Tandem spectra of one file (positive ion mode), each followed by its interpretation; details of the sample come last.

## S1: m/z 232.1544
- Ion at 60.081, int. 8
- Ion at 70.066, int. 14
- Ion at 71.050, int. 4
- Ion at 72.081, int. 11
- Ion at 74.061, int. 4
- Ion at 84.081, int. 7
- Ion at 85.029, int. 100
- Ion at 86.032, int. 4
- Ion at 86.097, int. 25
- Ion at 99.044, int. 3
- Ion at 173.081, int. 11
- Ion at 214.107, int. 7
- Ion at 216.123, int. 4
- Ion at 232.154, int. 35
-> [M+H]+ of CAR 4:0, C11H21NO4 (rule-based lipid annotation). Retention time: 1.0 min.
Fragment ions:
60.081 C3H10N+
70.066 C4H8N+
72.081 C4H10N+
74.061 C3H8NO+
84.081 C5H10N+
85.029 C4H5O2+
86.097 C5H12N+
173.081 C8H13O4+
216.123 C10H18NO4+
232.154 C11H22NO4+ precursor

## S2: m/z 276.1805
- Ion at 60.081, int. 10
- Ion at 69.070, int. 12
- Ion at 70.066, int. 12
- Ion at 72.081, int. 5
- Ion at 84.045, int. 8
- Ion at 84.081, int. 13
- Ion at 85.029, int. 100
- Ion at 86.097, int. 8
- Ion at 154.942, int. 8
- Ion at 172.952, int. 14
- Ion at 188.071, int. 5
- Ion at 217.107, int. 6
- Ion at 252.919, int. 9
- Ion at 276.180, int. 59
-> Fragments are those of a acylcarnitine. Mass fits CAR 6:0;O, C13H25NO5, as [M+H]+. The places of the oxygens and of any double bond are not determined. Retention time: 1.0 min.
Fragment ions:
60.081 C3H10N+
69.070 C5H9+
70.066 C4H8N+
72.081 C4H10N+
84.045 C4H6NO+
84.081 C5H10N+
85.029 C4H5O2+
86.097 C5H12N+
217.107 C10H17O5+
276.180 C13H26NO5+ precursor

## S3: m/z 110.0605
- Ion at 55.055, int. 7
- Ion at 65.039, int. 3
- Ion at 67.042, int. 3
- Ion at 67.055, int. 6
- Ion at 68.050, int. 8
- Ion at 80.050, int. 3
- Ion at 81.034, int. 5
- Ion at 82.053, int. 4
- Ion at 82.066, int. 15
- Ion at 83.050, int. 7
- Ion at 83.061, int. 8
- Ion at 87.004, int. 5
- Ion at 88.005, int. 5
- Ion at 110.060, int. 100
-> Composition C6H8NO+; not identified further. Estimated probability 1.00. Retention time: 1.0 min.
Fragment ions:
55.055 C4H7+
65.039 C5H5+
67.055 C5H7+
68.050 C4H6N+
80.050 C5H6N+
81.034 C5H5O+
82.066 C5H8N+
83.050 C5H7O+
110.060 C6H8NO+ precursor

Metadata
Source: Mus musculus
Mass spectrometer: Q Exactive Plus
Study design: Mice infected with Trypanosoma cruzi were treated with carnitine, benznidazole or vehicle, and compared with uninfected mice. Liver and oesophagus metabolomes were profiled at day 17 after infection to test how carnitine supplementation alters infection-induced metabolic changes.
Health: acute Chagas disease
Time: 17 days after infection
Material: liver
Treatment: infected, vehicle (water)
Method: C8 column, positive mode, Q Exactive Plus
Strain: C3H/HeJ
Project: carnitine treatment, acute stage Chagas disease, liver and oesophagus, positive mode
